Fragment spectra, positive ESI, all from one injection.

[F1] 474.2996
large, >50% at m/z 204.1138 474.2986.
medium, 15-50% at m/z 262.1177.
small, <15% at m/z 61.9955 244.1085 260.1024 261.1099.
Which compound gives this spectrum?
Unassigned. Elutes at 60.1 min.

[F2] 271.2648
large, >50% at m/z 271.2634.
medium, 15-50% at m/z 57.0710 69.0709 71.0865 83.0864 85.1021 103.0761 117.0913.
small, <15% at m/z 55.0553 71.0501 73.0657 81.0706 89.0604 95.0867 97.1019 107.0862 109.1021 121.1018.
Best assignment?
Ion C17H35O2+, likely [M+H]+ of C17H34O2; structure open. Likely class: Fatty Acyls. Elutes at 60.1 min.
Chance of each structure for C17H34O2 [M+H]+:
- Methyl hexadecanoate, CCCCCCCCCCCCCCCC(=O)OC 0.38
- other 0.62

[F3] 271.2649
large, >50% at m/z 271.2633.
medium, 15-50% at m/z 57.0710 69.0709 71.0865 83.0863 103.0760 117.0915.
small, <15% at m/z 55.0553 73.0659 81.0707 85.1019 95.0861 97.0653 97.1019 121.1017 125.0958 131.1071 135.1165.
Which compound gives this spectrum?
Ion C17H35O2+, likely [M+H]+ of C17H34O2; structure open. Likely class: Fatty Acyls. Elutes at 60.1 min.
Chance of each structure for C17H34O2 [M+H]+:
- Methyl hexadecanoate, CCCCCCCCCCCCCCCC(=O)OC 0.38
- other 0.62

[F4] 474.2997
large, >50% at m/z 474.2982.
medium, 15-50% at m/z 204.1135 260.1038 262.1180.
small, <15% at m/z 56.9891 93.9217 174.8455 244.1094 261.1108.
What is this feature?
No confident match or formula. Elutes at 60.1 min.

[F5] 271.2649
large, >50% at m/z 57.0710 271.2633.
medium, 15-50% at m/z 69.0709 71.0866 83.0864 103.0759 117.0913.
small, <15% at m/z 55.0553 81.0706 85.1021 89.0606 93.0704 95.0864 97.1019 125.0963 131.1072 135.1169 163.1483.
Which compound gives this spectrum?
Ion C17H35O2+, likely [M+H]+ of C17H34O2; structure open. Elutes at 60.2 min.
Chance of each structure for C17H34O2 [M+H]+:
- Methyl hexadecanoate, CCCCCCCCCCCCCCCC(=O)OC 0.38
- other 0.62

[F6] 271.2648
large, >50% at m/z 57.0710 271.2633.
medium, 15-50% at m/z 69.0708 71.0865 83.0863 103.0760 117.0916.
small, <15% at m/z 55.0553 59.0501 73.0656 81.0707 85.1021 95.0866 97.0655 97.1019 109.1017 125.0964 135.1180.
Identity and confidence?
Ion C17H35O2+, likely [M+H]+ of C17H34O2; structure open. Elutes at 60.2 min.
Chance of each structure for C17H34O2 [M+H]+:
- Methyl hexadecanoate, CCCCCCCCCCCCCCCC(=O)OC 0.38
- other 0.62

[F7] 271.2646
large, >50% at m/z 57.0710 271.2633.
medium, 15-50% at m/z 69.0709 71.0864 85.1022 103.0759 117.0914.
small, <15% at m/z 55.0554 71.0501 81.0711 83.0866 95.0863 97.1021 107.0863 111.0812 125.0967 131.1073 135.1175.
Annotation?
Ion C17H35O2+, likely [M+H]+ of C17H34O2; structure open. Likely class: Fatty Acyls. Elutes at 60.3 min.
Chance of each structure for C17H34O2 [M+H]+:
- Methyl hexadecanoate, CCCCCCCCCCCCCCCC(=O)OC 0.38
- other 0.62

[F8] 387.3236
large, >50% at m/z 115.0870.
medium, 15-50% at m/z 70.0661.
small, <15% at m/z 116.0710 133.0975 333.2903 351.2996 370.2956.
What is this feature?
Formula C21H42N2O4, ion [M+H]+. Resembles 3-hydroxyhexadecanoyl ornithine (CCCCCCCCCCCCCC(O)CC(=O)NC(CCCN)C(=O)O) but not peak for peak; possibly an isomer. Could also be (3-hydroxypentadecanoyl)lysine. Elutes at 60.3 min.

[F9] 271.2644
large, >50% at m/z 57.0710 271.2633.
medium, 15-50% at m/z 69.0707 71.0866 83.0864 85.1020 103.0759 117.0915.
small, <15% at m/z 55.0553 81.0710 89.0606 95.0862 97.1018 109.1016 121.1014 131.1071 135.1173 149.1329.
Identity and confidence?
Ion C17H35O2+, likely [M+H]+ of C17H34O2; structure open. Elutes at 60.4 min.
Chance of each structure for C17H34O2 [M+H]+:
- Methyl hexadecanoate, CCCCCCCCCCCCCCCC(=O)OC 0.38
- other 0.62

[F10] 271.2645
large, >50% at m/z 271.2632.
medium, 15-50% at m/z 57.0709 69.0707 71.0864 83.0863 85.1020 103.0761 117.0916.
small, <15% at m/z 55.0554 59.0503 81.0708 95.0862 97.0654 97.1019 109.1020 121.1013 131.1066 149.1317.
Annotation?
Ion C17H35O2+, likely [M+H]+ of C17H34O2; structure open. Likely class: Fatty Acyls. Elutes at 60.4 min.
Chance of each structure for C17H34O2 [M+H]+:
- Methyl hexadecanoate, CCCCCCCCCCCCCCCC(=O)OC 0.38
- other 0.62

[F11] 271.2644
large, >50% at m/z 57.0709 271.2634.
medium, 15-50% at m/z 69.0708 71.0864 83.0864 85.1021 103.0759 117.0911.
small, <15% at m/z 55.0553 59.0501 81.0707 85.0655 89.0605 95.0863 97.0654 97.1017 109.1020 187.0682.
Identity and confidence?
Ion C17H35O2+, likely [M+H]+ of C17H34O2; structure open. Likely class: Fatty Acyls. Elutes at 60.5 min.
Chance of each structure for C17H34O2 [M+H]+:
- Methyl hexadecanoate, CCCCCCCCCCCCCCCC(=O)OC 0.38
- other 0.62

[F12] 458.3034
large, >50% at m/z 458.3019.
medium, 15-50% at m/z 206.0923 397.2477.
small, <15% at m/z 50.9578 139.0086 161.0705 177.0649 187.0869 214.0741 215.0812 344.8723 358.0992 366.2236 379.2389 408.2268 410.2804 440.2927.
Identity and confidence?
No confident match or formula. Elutes at 60.5 min.

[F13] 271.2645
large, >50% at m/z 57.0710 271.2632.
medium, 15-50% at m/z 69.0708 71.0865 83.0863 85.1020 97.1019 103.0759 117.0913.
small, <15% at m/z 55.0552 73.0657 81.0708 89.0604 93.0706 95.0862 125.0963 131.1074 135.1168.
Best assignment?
Ion C17H35O2+, likely [M+H]+ of C17H34O2; structure open. Likely class: Fatty Acyls. Elutes at 60.5 min.
Chance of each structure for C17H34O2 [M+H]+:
- Methyl hexadecanoate, CCCCCCCCCCCCCCCC(=O)OC 0.38
- other 0.62

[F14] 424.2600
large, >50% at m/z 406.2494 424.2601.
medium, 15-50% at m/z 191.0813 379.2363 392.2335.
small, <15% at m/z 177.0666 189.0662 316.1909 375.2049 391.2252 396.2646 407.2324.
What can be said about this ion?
Best formula C21H40NO4P as [M+Na]+; not identified further. Elutes at 60.5 min.

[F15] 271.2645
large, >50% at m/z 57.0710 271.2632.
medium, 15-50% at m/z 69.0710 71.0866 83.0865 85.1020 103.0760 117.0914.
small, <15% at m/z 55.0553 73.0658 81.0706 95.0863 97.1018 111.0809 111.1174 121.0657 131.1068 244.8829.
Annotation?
Ion C17H35O2+, likely [M+H]+ of C17H34O2; structure open. Likely class: Fatty Acyls. Elutes at 60.5 min.
Chance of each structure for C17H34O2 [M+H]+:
- Methyl hexadecanoate, CCCCCCCCCCCCCCCC(=O)OC 0.37
- other 0.63

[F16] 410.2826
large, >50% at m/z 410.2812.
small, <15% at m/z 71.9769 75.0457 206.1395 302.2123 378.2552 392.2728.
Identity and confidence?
Ion C25H36N3O2+, likely [M+H]+ of C25H35N3O2; structure open. Elutes at 60.5 min.
Chance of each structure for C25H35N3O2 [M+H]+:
- Marineosin a, COC1CC(c2ccc[nH]2)=NC12OC(C)CC1CCCCCCCc3ccc([nH]3)C12 0.14
- other 0.86

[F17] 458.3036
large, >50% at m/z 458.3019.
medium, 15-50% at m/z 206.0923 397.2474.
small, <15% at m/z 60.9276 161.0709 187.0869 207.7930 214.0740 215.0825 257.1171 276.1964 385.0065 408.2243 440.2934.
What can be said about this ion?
No annotation. Elutes at 60.6 min.

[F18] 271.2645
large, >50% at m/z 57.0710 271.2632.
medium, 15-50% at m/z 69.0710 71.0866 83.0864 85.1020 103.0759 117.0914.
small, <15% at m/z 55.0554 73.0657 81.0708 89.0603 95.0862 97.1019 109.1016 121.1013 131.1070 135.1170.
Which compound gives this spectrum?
Ion C17H35O2+, likely [M+H]+ of C17H34O2; structure open. Likely class: Fatty Acyls. Elutes at 60.6 min.
Chance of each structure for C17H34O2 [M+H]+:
- Methyl hexadecanoate, CCCCCCCCCCCCCCCC(=O)OC 0.38
- other 0.62

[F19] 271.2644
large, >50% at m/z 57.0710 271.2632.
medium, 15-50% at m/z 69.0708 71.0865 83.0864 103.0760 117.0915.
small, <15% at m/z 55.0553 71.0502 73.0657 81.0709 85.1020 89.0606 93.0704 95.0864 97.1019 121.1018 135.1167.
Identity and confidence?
Ion C17H35O2+, likely [M+H]+ of C17H34O2; structure open. Likely class: Fatty Acyls. Elutes at 60.6 min.
Chance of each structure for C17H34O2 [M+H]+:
- Methyl hexadecanoate, CCCCCCCCCCCCCCCC(=O)OC 0.38
- other 0.62

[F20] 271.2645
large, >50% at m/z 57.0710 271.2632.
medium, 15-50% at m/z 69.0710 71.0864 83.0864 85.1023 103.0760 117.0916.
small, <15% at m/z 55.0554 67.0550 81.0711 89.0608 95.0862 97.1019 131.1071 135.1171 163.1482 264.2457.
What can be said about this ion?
Ion C17H35O2+, likely [M+H]+ of C17H34O2; structure open. Elutes at 60.6 min.
Chance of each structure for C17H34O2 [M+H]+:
- Methyl hexadecanoate, CCCCCCCCCCCCCCCC(=O)OC 0.37
- other 0.63

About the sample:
Sample origin: Streptomyces coelicolor
Instrument: Diones UltiMate 3000
Preparation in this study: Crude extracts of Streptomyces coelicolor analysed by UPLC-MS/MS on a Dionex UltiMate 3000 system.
Title: Streptomyces data August 2019
